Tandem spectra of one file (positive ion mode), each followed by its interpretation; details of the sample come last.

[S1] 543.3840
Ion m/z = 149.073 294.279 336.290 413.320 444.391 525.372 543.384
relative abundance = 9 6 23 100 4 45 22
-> Ion C29H55N2O5S+, likely [M+H]+ of C29H54N2O5S; structure open. Elutes at 198 s.
Peaks:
  m/z 294.279 C19H36NO+
  m/z 336.290 C21H38NO2+
  m/z 413.320 C23H45N2O2S+
  m/z 525.372 C29H53N2O4S+ loss of H2O
  m/z 543.384 C29H55N2O5S+ precursor
Possible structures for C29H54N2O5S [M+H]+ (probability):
  CCCCCCCCC=CCCCCCCCC(=O)SCCNC(=O)CCNC(=O)C(O)C(C)(C)CO (in silico): 17%
  not listed: 83%

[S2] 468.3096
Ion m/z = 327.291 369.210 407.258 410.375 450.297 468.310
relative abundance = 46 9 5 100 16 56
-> Lipid: LPE 17:0 (C22H46NO7P, [M+H]+). The spectrum gives chain length, not branching or attachment site. Elutes at 125 s.
Peaks:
  m/z 407.258 C20H40O6P+ loss of C2H7NO
  m/z 450.297 C22H45NO6P+ loss of H2O
  m/z 468.310 C22H47NO7P+ precursor

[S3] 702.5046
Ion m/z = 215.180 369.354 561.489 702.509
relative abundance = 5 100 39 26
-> Fragments are those of a phosphatidylethanolamine. Mass fits PE 33:2, C38H72NO8P, as [M+H]+. Elutes at 362 s.
Peaks:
  m/z 215.180 C16H23+
  m/z 561.489 C36H65O4+
  m/z 702.509 C38H73NO8P+ precursor

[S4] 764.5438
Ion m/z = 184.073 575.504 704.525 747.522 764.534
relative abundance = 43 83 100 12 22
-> Ion formula C40H79NO10P+; adduct and structure open. Elutes at 323 s.
Peaks:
  m/z 184.073 C5H15NO4P+
  m/z 575.504 C37H67O4+
  m/z 704.525 C38H75NO8P+ loss of C2H4O2
  m/z 764.534 C40H79NO10P+ precursor

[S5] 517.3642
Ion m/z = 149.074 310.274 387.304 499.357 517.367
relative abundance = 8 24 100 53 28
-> Ion C27H53N2O5S+, likely [M+H]+ of C27H52N2O5S; structure open. Likely class: Fatty Acyls. Elutes at 187 s.
Peaks:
  m/z 149.074 C5H13N2OS+
  m/z 310.274 C19H36NO2+
  m/z 387.304 C21H43N2O2S+
  m/z 499.357 C27H51N2O4S+ loss of H2O
  m/z 517.367 C27H53N2O5S+ precursor
Possible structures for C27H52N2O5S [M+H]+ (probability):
  CCCCCCCCCCCCCCCC(=O)SCCNC(=O)CCNC(=O)C(O)C(C)(C)CO (in silico): 17%
  not listed: 83%

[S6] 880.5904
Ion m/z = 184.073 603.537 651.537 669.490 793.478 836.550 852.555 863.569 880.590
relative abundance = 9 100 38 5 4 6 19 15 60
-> PI 36:2, C45H83O13P, [M+NH4]+; phosphatidylinositol by its class-specific fragments. Elutes at 348 s.
Peaks:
  m/z 603.537 C39H71O4+
  m/z 669.490 C38H69O9+
  m/z 852.555 C43H83NO13P+ loss of C2H4
  m/z 863.569 C45H84O13P+ loss of NH3
  m/z 880.590 C45H87NO13P+ precursor

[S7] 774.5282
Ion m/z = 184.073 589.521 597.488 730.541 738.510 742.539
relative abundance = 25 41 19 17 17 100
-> Lipid: PS 35:2 (C41H76NO10P, [M+H]+). Elutes at 340 s.
Peaks:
  m/z 589.521 C38H69O4+
  m/z 730.541 C40H77NO8P+ loss of CO2
  m/z 738.510 C41H73NO8P+ loss of 2 H2O

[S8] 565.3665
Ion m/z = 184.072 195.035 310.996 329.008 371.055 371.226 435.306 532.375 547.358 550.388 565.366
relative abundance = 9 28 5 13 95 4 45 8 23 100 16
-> Unknown. Elutes at 155 s.

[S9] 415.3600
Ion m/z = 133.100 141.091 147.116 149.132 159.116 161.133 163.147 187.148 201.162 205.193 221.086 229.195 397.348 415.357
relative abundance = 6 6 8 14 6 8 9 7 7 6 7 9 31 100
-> Ion formula C28H47O2+; adduct and structure open. Elutes at 259 s.
Peaks:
  m/z 133.100 C10H13+
  m/z 141.091 C8H13O2+
  m/z 147.116 C11H15+
  m/z 149.132 C11H17+
  m/z 161.133 C12H17+
  m/z 187.148 C14H19+
  m/z 229.195 C17H25+
  m/z 397.348 C28H45O+ loss of H2O
  m/z 415.357 C28H47O2+ precursor

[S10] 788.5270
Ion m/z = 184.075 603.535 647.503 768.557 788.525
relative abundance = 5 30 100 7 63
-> Ion formula C45H75NO8P+; adduct and structure open. Likely class: Glycerophospholipids. Elutes at 353 s.
Peaks:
  m/z 184.075 C12H10NO+
  m/z 603.535 C39H71O4+
  m/z 647.503 C43H67O4+
  m/z 788.525 C45H75NO8P+ precursor

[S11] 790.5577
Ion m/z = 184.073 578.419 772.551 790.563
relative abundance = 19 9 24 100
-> Ion formula C42H81NO10P+; adduct and structure open. Elutes at 207 s.
Peaks:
  m/z 184.073 C5H15NO4P+
  m/z 578.419 C30H61NO7P+
  m/z 772.551 C42H79NO9P+ loss of H2O
  m/z 790.563 C42H81NO10P+ precursor

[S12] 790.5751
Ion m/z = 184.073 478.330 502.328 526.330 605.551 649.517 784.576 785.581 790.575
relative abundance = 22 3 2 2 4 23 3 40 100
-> [M+H]+ of PC O-38:7, C46H80NO7P (rule-based lipid annotation). Elutes at 373 s.
Peaks:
  m/z 184.073 C5H15NO4P+
  m/z 478.330 C24H49NO6P+
  m/z 502.328 C26H49NO6P+
  m/z 526.330 C28H49NO6P+
  m/z 605.551 C39H73O4+
  m/z 790.575 C46H81NO7P+ precursor

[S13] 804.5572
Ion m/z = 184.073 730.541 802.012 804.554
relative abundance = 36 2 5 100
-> [M+H]+ of PC 38:7, C46H78NO8P (rule-based lipid annotation). Only the total of carbons and double bonds is known. Elutes at 336 s.
Peaks:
  m/z 184.073 C5H15NO4P+
  m/z 804.554 C46H79NO8P+ precursor

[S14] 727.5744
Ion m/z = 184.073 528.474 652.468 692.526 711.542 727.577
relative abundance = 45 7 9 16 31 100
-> [M+H]+ of SM 36:3;O2, C41H79N2O6P (rule-based lipid annotation). Elutes at 333 s.
Peaks:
  m/z 184.073 C5H15NO4P+
  m/z 711.542 C40H76N2O6P+ loss of CH4
  m/z 727.577 C41H80N2O6P+ precursor

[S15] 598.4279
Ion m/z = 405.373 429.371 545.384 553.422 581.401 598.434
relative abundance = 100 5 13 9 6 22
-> Ion C33H60NO8+, likely [M+NH4]+ of C33H56O8; structure open. Elutes at 233 s.
Peaks:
  m/z 405.373 C27H49O2+
  m/z 429.371 C29H49O2+
  m/z 545.384 C33H53O6+ loss of 2 H2O + NH3
  m/z 581.401 C33H57O8+ loss of NH3
  m/z 598.434 C33H60NO8+ precursor
Possible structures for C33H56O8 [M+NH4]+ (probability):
  CCCCCCCCCCCCCCCCCCCCCc1cc(O)cc(OC2OC(C(=O)O)C(O)C(O)C2O)c1 (in silico): 21%
  not listed: 79%

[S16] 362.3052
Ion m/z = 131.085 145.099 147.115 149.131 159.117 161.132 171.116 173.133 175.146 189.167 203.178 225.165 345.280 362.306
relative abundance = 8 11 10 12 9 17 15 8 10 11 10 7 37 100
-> Ion formula C23H40NO2+; adduct and structure open. Elutes at 251 s.
Peaks:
  m/z 131.085 C10H11+
  m/z 159.117 C12H15+
  m/z 161.132 C12H17+
  m/z 171.116 C13H15+
  m/z 173.133 C13H17+
  m/z 203.178 C15H23+
  m/z 345.280 C23H37O2+ loss of NH3
  m/z 362.306 C23H40NO2+ precursor

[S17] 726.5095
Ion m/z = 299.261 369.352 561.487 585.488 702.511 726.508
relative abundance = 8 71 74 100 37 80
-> Fragments are those of a phosphatidylethanolamine. Mass fits PE 35:4, C40H72NO8P, as [M+H]+. Elutes at 362 s.
Peaks:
  m/z 369.352 C27H45+
  m/z 561.487 C36H65O4+
  m/z 585.488 C38H65O4+
  m/z 726.508 C40H73NO8P+ precursor

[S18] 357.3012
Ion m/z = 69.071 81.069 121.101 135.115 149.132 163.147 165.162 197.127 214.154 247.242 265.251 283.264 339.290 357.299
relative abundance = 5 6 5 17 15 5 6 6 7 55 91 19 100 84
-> C21H40O4, seen as [M+H]+: MG 18:1. Elutes at 169 s.
Peaks:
  m/z 69.071 C5H9+
  m/z 81.069 C6H9+
  m/z 121.101 C9H13+
  m/z 149.132 C11H17+
  m/z 247.242 C18H31+
  m/z 265.251 C18H33O+ loss of C3H8O3
  m/z 283.264 C18H35O2+ loss of C3H6O2
  m/z 339.290 C21H39O3+ loss of H2O
  m/z 357.299 C21H41O4+ precursor

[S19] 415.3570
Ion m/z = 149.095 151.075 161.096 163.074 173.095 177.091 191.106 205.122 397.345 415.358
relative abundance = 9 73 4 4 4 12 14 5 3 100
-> Ion formula C28H47O2+; adduct and structure open. Elutes at 294 s.
Peaks:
  m/z 149.095 C10H13O+
  m/z 151.075 C9H11O2+
  m/z 161.096 C11H13O+
  m/z 177.091 C11H13O2+
  m/z 191.106 C12H15O2+
  m/z 205.122 C13H17O2+
  m/z 397.345 C28H45O+ loss of H2O
  m/z 415.358 C28H47O2+ precursor

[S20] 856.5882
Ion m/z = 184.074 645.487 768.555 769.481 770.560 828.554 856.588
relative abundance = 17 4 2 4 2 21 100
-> Lipid: PC 42:9 (C50H82NO8P, [M+H]+). Elutes at 356 s.
Peaks:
  m/z 184.074 C5H15NO4P+
  m/z 769.481 C45H70O8P+ loss of C5H13N
  m/z 828.554 C48H79NO8P+ loss of C2H4
  m/z 856.588 C50H83NO8P+ precursor

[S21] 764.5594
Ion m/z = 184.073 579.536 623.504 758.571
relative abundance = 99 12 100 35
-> Lipid: PC O-36:6 (C44H78NO7P, [M+H]+). Elutes at 371 s.
Peaks:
  m/z 184.073 C5H15NO4P+
  m/z 579.536 C37H71O4+

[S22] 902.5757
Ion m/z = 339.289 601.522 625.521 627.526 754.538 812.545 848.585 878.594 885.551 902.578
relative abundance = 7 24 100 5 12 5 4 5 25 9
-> phosphatidylinositol; PI 38:5; C47H81O13P; [M+NH4]+. Elutes at 324 s.
Peaks:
  m/z 339.289 C21H39O3+
  m/z 601.522 C39H69O4+
  m/z 625.521 C41H69O4+
  m/z 754.538 C42H77NO8P+
  m/z 812.545 C44H79NO10P+ loss of C3H6O3
  m/z 885.551 C47H82O13P+ loss of NH3
  m/z 902.578 C47H85NO13P+ precursor

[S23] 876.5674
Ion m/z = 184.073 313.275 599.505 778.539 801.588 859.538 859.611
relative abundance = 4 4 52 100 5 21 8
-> Ion formula C45H83NO13P+; adduct and structure open. Likely class: Glycerophospholipids. Elutes at 316 s.
Peaks:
  m/z 184.073 C5H15NO4P+
  m/z 313.275 C19H37O3+
  m/z 599.505 C39H67O4+
  m/z 778.539 C44H77NO8P+ loss of CH6O5

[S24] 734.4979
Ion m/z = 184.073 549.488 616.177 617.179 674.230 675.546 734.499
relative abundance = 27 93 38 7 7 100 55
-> phosphatidylserine; PS 32:1; C38H72NO10P; [M+H]+. Elutes at 308 s.
Peaks:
  m/z 549.488 C35H65O4+
  m/z 734.499 C38H73NO10P+ precursor

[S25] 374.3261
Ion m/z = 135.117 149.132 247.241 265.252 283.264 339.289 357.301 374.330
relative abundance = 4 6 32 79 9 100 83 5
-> [M+NH4]+ of MG 18:1, C21H40O4. Elutes at 170 s.
Peaks:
  m/z 135.117 C10H15+
  m/z 149.132 C11H17+
  m/z 247.241 C18H31+
  m/z 265.252 C18H33O+
  m/z 283.264 C18H35O2+ loss of C3H9NO2
  m/z 339.289 C21H39O3+ loss of H2O + NH3
  m/z 357.301 C21H41O4+ loss of NH3
  m/z 374.330 C21H44NO4+ precursor

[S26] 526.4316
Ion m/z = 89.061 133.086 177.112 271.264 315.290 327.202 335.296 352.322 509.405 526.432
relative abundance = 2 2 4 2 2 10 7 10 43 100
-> Ion C27H60NO8+, likely [M+NH4]+ of C27H56O8; structure open. Likely class: Organooxygen compounds. Elutes at 128 s.
Peaks:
  m/z 271.264 C17H35O2+
  m/z 327.202 C14H31O8+
  m/z 509.405 C27H57O8+ loss of NH3
  m/z 526.432 C27H60NO8+ precursor
Possible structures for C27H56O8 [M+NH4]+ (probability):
  CCCCCCCCCCCCCOCCOCCOCCOCCOCCOCCOCCO: 38%
  CC(C)CCCCCCCCCCOCCOCCOCCOCCOCCOCCOCCO: 9%
  not listed: 53%

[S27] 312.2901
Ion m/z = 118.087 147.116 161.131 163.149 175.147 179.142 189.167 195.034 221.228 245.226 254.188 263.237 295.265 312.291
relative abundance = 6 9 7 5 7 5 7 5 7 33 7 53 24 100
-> Ion formula C19H38NO2+; adduct and structure open. Elutes at 249 s.
Peaks:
  m/z 118.087 C5H12NO2+
  m/z 147.116 C11H15+
  m/z 245.226 C18H29+ loss of CH9NO2
  m/z 263.237 C18H31O+ loss of CH7NO
  m/z 295.265 C19H35O2+ loss of NH3
  m/z 312.291 C19H38NO2+ precursor

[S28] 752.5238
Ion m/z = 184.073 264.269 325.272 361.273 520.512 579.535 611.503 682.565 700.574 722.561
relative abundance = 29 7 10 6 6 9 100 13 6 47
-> Ion formula C42H75NO8P+; adduct and structure open. Elutes at 370 s.
Peaks:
  m/z 184.073 C5H15NO4P+
  m/z 264.269 C18H34N+
  m/z 325.272 C20H37O3+
  m/z 361.273 C23H37O3+
  m/z 579.535 C37H71O4+
  m/z 611.503 C40H67O4+

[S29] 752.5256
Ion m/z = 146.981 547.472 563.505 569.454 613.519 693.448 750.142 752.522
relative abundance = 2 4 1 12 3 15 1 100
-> Ion C40H76NNaO8P+, likely [M+Na]+ of C40H76NO8P; structure open. Likely class: Glycerophospholipids. Elutes at 335 s.
Peaks:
  m/z 146.981 C2H5NaO4P+
  m/z 563.505 C36H67O4+
  m/z 693.448 C37H67NaO8P+ loss of C3H9N
  m/z 752.522 C40H76NNaO8P+ precursor

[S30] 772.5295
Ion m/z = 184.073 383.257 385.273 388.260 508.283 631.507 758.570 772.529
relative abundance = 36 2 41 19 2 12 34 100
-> Ion formula C45H75NO7P+; adduct and structure open. Likely class: Glycerophospholipids. Elutes at 376 s.
Peaks:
  m/z 184.073 C5H15NO4P+
  m/z 388.260 C20H39NO4P+
  m/z 508.283 C27H43NO6P+
  m/z 631.507 C43H67O3+
  m/z 772.529 C45H75NO7P+ precursor

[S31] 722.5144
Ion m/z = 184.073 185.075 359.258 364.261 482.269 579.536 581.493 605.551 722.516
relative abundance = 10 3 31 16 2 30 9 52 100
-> Ion formula C41H73NO7P+; adduct and structure open. Elutes at 381 s.
Peaks:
  m/z 184.073 C5H15NO4P+
  m/z 359.258 C23H35O3+
  m/z 482.269 C25H41NO6P+
  m/z 579.536 C37H71O4+
  m/z 581.493 C39H65O3+
  m/z 605.551 C39H73O4+
  m/z 722.516 C41H73NO7P+ precursor

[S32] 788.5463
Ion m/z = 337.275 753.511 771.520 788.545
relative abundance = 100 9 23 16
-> Ion C42H79NO10P+, likely [M+NH4]+ of C42H75O10P; structure open. Likely class: Glycerophospholipids. Elutes at 283 s.
Peaks:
  m/z 337.275 C21H37O3+
  m/z 771.520 C42H76O10P+ loss of NH3
  m/z 788.545 C42H79NO10P+ precursor

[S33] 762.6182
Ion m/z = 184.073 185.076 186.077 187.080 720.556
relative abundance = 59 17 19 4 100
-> Unassigned. Elutes at 372 s.

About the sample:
Sample origin: Rattus norvegicus
Preparation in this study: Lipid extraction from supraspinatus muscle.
Health: rotator cuff tear
Setting: right shoulder
Material: supraspinatus muscle
Time: 30 days after surgery
Title: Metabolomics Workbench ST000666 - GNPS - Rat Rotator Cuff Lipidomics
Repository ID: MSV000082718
